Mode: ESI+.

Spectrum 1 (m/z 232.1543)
95.086 111 C7H11+ (loss of C4H11NO4)
97.065 286 C6H9O+ (loss of C5H13NO3)
99.044 48 C5H7O2+ (loss of C6H15NO2)
109.101 533 C8H13+ (loss of C3H9NO4)
111.080 264 C7H11O+ (loss of C4H11NO3)
123.080 77 C8H11O+ (loss of C3H11NO3)
137.096 226 C9H13O+ (loss of C2H9NO3)
139.075 999 C8H11O2+ (loss of C3H11NO2)
151.112 54 C10H15O+ (loss of CH7NO3)
169.122 53 C10H17O2+ (loss of CH5NO2)
179.107 29
197.117 252 C11H17O3+ (loss of H2O + NH3)
Call: Composition C11H22NO4+; not identified further. Observed at 214 s.

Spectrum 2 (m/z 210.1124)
81.070 20
117.091 34
121.065 22
122.096 198 C8H12N+ (loss of C3H4O3)
124.076 21
146.097 26
148.076 50 C9H10NO+ (loss of C2H6O2)
149.060 42 C9H9O2+ (loss of C2H7NO)
149.084 56
150.091 569 C9H12NO+ (loss of C2H4O2)
152.070 39
164.107 71 C10H14NO+ (loss of CH2O2)
168.065 21
168.102 436 C9H14NO2+ (loss of C2H2O)
174.091 41 C11H12NO+ (loss of 2 H2O)
192.102 999 C11H14NO2+ (loss of H2O)
192.174 24
210.112 716 C11H16NO3+ (precursor)
Call: Ion C11H16NO3+, likely [M+H]+ of C11H15NO3; structure open. Observed at 215 s.

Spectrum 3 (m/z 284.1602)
89.060 69 C4H9O2+ (loss of C9H13N3O2)
110.071 23 C5H8N3+ (loss of C8H14O4)
126.102 21 C6H12N3+ (loss of C7H10O4)
133.086 43 C6H13O3+ (loss of C7H9N3O)
151.096 26 C6H15O4+ (loss of C7H7N3)
156.077 26 C6H10N3O2+ (loss of C7H12O2)
170.092 96 C7H12N3O2+ (loss of C6H10O2)
222.160 26 C12H20N3O+ (loss of CH2O3)
224.103 25 C10H14N3O3+ (loss of C3H8O)
224.164 23
240.134 19 C11H18N3O3+ (loss of C2H4O)
240.171 21 C12H22N3O2+ (loss of CO2)
248.141 56
252.135 59
266.103 21
266.150 245 C13H20N3O3+ (loss of H2O)
267.181 38
284.161 999 C13H22N3O4+ (precursor)
Call: Composition C13H22N3O4+; not identified further. Observed at 217 s.

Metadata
Source given for the study: environmental samples
Mass spectrometer: Q Exactive
Extract: solid phase extraction (PPL), methanol
Material: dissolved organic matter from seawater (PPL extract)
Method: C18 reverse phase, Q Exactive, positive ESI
Study: Lab ETNP 2017 and 2018
Repository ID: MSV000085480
